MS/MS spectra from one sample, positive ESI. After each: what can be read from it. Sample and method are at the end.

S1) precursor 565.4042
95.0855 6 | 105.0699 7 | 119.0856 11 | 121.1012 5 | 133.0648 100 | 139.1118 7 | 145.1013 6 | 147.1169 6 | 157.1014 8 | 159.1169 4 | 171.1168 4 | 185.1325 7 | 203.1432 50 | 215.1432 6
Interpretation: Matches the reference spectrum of Canthaxanthin (Euglenanone). Formula C40H52O2, ion [M+H]+, structure CC(C=CC=C(C)C=CC1=C(C)C(=O)CCC1(C)C)=CC=CC=C(C)C=CC=C(C)C=CC1=C(C)C(=O)CCC1(C)C. Isomers are not excluded. It comes off at 10.0 min.
Fragment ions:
  95.0855 = C7H11+
  105.0699 = C8H9+
  119.0856 = C9H11+
  133.0648 = C9H9O+
  139.1118 = C9H15O+
  145.1013 = C11H13+
  147.1169 = C11H15+
  157.1014 = C12H13+
  159.1169 = C12H15+
  171.1168 = C13H15+
  185.1325 = C14H17+
  203.1432 = C14H19O+
  215.1432 = C15H19O+

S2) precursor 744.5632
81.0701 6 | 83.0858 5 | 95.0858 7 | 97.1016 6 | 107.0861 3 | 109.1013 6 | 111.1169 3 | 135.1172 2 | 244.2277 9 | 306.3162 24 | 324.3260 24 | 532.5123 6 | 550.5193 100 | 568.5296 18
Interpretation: Likely formula C41H77NO10 ([M+H]+, ion C41H78NO10+). Likely class: Sphingolipids. (p = 0.94). It comes off at 9.6 min.
Fragment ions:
  81.0701 = C6H9+
  83.0858 = C6H11+
  95.0858 = C7H11+
  97.1016 = C7H13+
  109.1013 = C8H13+
  244.2277 = C14H30NO2+
  306.3162 = C21H40N+
  324.3260 = C21H42NO+
  550.5193 = C35H68NO3+
  568.5296 = C35H70NO4+
Ranked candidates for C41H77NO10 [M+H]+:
  CCCCCCCCCCCCC(O)C(=O)NC(COC1OC(C(=O)O)C(O)C(O)C1O)C(O)CCCCCCCCCC1CC1CCCCCC, p=50%
  not listed, p=50%

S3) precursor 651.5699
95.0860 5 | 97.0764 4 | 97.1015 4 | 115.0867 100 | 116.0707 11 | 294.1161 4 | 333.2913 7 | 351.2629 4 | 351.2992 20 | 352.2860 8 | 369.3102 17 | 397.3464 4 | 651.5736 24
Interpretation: Likely formula C39H74N2O5 ([M+H]+, ion C39H75N2O5+). Likely class: Carboxylic acids and derivatives. (p = 0.97). It comes off at 11.3 min.
Fragment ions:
  95.0860 = C7H11+
  97.0764 = C5H9N2+
  97.1015 = C7H13+
  115.0867 = C5H11N2O+
  116.0707 = C5H10NO2+
  333.2913 = C21H37N2O+
  351.2992 = C21H39N2O2+
  352.2860 = C21H38NO3+
  369.3102 = C21H41N2O3+
  651.5736 = C39H75N2O5+ precursor
Ranked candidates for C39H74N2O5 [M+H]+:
  CCCCCCCCC=CCCCCCCCC(=O)OC(CCCCCCCCCCCCC)CC(=O)NC(CCCN)C(=O)O (in silico), p=9%
  CCCCCCCCC=CCCCCCCCC(=O)OC(CCCCCCCC)CCCCCCC(=O)NC(CCCN)C(=O)O, p=7%
  not listed, p=84%

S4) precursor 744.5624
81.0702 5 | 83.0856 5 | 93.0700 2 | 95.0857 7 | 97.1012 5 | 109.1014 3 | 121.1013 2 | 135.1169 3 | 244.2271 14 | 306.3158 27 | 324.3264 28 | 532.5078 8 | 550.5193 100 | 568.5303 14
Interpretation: Likely formula C41H77NO10 ([M+H]+, ion C41H78NO10+). (p = 0.94). It comes off at 9.5 min.
Fragment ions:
  81.0702 = C6H9+
  83.0856 = C6H11+
  95.0857 = C7H11+
  97.1012 = C7H13+
  244.2271 = C14H30NO2+
  306.3158 = C21H40N+
  324.3264 = C21H42NO+
  532.5078 = C35H66NO2+
  550.5193 = C35H68NO3+
  568.5303 = C35H70NO4+
Ranked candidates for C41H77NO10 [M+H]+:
  CCCCCCCCCCCCC(O)C(=O)NC(COC1OC(C(=O)O)C(O)C(O)C1O)C(O)CCCCCCCCCC1CC1CCCCCC, p=50%
  not listed, p=50%

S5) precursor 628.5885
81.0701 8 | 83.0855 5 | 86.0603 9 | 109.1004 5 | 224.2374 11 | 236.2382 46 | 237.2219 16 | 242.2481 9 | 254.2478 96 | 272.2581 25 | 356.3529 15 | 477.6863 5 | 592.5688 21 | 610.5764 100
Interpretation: Likely formula C38H77NO5 ([M+H]+, ion C38H78NO5+). (p = 0.98). It comes off at 12.9 min.
Fragment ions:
  81.0701 = C6H9+
  83.0855 = C6H11+
  86.0603 = C4H8NO+
  109.1004 = C8H13+
  224.2374 = C15H30N+
  236.2382 = C16H30N+
  237.2219 = C16H29O+
  242.2481 = C15H32NO+
  254.2478 = C16H32NO+
  272.2581 = C16H34NO2+
  356.3529 = C22H46NO2+
  592.5688 = C38H74NO3+
  610.5764 = C38H76NO4+

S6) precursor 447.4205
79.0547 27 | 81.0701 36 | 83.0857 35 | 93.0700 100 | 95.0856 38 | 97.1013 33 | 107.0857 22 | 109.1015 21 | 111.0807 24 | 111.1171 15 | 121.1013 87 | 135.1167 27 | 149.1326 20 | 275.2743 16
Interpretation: Ion formula probably C30H55O2+. (p = 0.77). It comes off at 10.6 min.
Fragment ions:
  79.0547 = C6H7+
  81.0701 = C6H9+
  83.0857 = C6H11+
  93.0700 = C7H9+
  95.0856 = C7H11+
  97.1013 = C7H13+
  107.0857 = C8H11+
  109.1015 = C8H13+
  111.0807 = C7H11O+
  111.1171 = C8H15+
  135.1167 = C10H15+
  149.1326 = C11H17+
  275.2743 = C20H35+

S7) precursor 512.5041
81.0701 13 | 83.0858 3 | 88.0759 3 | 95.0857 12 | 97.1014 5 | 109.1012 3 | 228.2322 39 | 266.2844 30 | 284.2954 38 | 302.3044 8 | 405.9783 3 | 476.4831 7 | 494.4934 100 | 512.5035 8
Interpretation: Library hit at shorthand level: Cer 32:0;O2 | C32H65NO3 | [M+H]+. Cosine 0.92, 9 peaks. It comes off at 11.1 min.
Fragment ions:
  95.0857 = C7H11+
  97.1014 = C7H13+
  109.1012 = C8H13+
  228.2322 = C14H30NO+
  266.2844 = C18H36N+
  284.2954 = C18H38NO+
  302.3044 = C18H40NO2+
  476.4831 = C32H62NO+
  494.4934 = C32H64NO2+
  512.5035 = C32H66NO3+ precursor

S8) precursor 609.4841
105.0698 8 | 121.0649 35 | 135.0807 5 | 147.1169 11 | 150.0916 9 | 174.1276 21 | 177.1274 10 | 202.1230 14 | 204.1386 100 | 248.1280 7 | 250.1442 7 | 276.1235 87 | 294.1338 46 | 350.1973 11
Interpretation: Level 4: C35H65N2O6+. It comes off at 10.1 min.
Fragment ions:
  105.0698 = C8H9+
  121.0649 = C8H9O+
  135.0807 = C9H11O+
  147.1169 = C11H15+
  150.0916 = C9H12NO+
  174.1276 = C12H16N+
  177.1274 = C12H17O+
  202.1230 = C13H16NO+
  204.1386 = C13H18NO+
  248.1280 = C14H18NO3+
  250.1442 = C14H20NO3+
  276.1235 = C15H18NO4+
  294.1338 = C15H20NO5+

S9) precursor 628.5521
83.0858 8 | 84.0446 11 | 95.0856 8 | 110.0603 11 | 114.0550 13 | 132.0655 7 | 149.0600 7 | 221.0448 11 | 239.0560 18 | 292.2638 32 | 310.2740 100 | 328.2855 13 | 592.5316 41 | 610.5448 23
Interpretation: The ion is C37H74NO6+. (p = 0.99). It comes off at 10.4 min.
Fragment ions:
  83.0858 = C6H11+
  84.0446 = C4H6NO+
  95.0856 = C7H11+
  110.0603 = C6H8NO+
  114.0550 = C5H8NO2+
  132.0655 = C5H10NO3+
  149.0600 = C9H9O2+
  292.2638 = C19H34NO+
  310.2740 = C19H36NO2+
  328.2855 = C19H38NO3+
  592.5316 = C37H70NO4+

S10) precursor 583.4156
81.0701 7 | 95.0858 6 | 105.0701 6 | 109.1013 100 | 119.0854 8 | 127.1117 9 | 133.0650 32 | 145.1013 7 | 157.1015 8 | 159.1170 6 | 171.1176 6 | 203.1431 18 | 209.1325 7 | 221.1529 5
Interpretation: Likely formula C40H54O3 ([M+H]+, ion C40H55O3+). (p = 0.94). It comes off at 9.2 min.
Fragment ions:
  81.0701 = C6H9+
  95.0858 = C7H11+
  105.0701 = C8H9+
  109.1013 = C8H13+
  119.0854 = C9H11+
  127.1117 = C8H15O+
  133.0650 = C9H9O+
  145.1013 = C11H13+
  157.1015 = C12H13+
  159.1170 = C12H15+
  171.1176 = C13H15+
  203.1431 = C14H19O+
  209.1325 = C16H17+
  221.1529 = C14H21O2+
Ranked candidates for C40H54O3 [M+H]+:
  CC(C#CC1=C(C)CC(O)CC1(C)C)=CC=CC(C)=CC=CC=C(C)C=CC=C(C)C=CC(=O)C1(C)CC(O)CC1(C)C (in silico), p=10%
  CC(C=CC=C(C)C=CC1=C(C)C(=O)CCC1(C)C)=CC=CC=C(C)C=CC=C(C)C=CC1C(C)C(=O)C(O)CC1(C)C, p=6%
  not listed, p=84%

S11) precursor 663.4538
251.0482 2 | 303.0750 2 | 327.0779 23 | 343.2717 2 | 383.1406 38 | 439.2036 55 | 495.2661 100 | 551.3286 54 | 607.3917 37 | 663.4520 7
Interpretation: Level 2: Tris(2,4-di-tert-butylphenyl)phosphate | C42H63O4P | [M+H]+ | CC(C)(C)c1ccc(OP(=O)(Oc2ccc(C(C)(C)C)cc2C(C)(C)C)Oc2ccc(C(C)(C)C)cc2C(C)(C)C)c(C(C)(C)C)c1. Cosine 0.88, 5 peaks. It comes off at 11.8 min.
Fragment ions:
  383.1406 = C22H24O4P+
  439.2036 = C26H32O4P+
  495.2661 = C30H40O4P+
  551.3286 = C34H48O4P+
  607.3917 = C38H56O4P+
  663.4520 = C42H64O4P+ precursor

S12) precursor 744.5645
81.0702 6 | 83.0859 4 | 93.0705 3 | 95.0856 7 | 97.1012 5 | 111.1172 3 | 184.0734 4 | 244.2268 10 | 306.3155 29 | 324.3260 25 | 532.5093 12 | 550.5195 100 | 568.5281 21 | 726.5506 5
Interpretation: Likely formula C41H77NO10 ([M+H]+, ion C41H78NO10+). Likely class: Sphingolipids. (p = 0.94). It comes off at 9.5 min.
Fragment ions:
  81.0702 = C6H9+
  95.0856 = C7H11+
  97.1012 = C7H13+
  244.2268 = C14H30NO2+
  306.3155 = C21H40N+
  324.3260 = C21H42NO+
  532.5093 = C35H66NO2+
  550.5195 = C35H68NO3+
  568.5281 = C35H70NO4+
  726.5506 = C41H76NO9+
Ranked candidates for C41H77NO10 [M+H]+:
  CCCCCCCCCCCCC(O)C(=O)NC(COC1OC(C(=O)O)C(O)C(O)C1O)C(O)CCCCCCCCCC1CC1CCCCCC, p=50%
  not listed, p=50%

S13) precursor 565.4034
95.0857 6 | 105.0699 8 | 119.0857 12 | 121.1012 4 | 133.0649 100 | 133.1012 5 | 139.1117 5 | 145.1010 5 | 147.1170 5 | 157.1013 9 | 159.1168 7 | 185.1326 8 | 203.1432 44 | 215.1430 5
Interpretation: Canthaxanthin (Euglenanone), C40H52O2, [M+H]+, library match (level 2). SMILES CC(C=CC=C(C)C=CC1=C(C)C(=O)CCC1(C)C)=CC=CC=C(C)C=CC=C(C)C=CC1=C(C)C(=O)CCC1(C)C. It comes off at 9.9 min.
Fragment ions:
  95.0857 = C7H11+
  105.0699 = C8H9+
  119.0857 = C9H11+
  133.0649 = C9H9O+
  133.1012 = C10H13+
  139.1117 = C9H15O+
  145.1010 = C11H13+
  147.1170 = C11H15+
  157.1013 = C12H13+
  159.1168 = C12H15+
  185.1326 = C14H17+
  203.1432 = C14H19O+
  215.1430 = C15H19O+

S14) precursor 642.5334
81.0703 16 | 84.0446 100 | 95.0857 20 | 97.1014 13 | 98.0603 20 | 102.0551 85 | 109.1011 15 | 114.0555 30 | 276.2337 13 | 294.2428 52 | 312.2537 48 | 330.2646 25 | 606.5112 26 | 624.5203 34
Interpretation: The ion is C37H72NO7+. (p = 0.98). It comes off at 9.9 min.
Fragment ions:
  81.0703 = C6H9+
  84.0446 = C4H6NO+
  95.0857 = C7H11+
  97.1014 = C7H13+
  98.0603 = C5H8NO+
  102.0551 = C4H8NO2+
  109.1011 = C8H13+
  114.0555 = C5H8NO2+
  294.2428 = C18H32NO2+
  312.2537 = C18H34NO3+
  330.2646 = C18H36NO4+
  606.5112 = C37H68NO5+
  624.5203 = C37H70NO6+

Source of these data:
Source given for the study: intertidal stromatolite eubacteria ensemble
Mass spectrometer: Q Exactive
Preparation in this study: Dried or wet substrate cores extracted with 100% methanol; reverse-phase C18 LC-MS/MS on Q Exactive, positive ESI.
Material: stromatolite substrate core
Setting: Middle of pool
Extract: methanol (100%)
Method: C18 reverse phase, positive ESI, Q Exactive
Core depth: 0-1cm
Time: day 2
Data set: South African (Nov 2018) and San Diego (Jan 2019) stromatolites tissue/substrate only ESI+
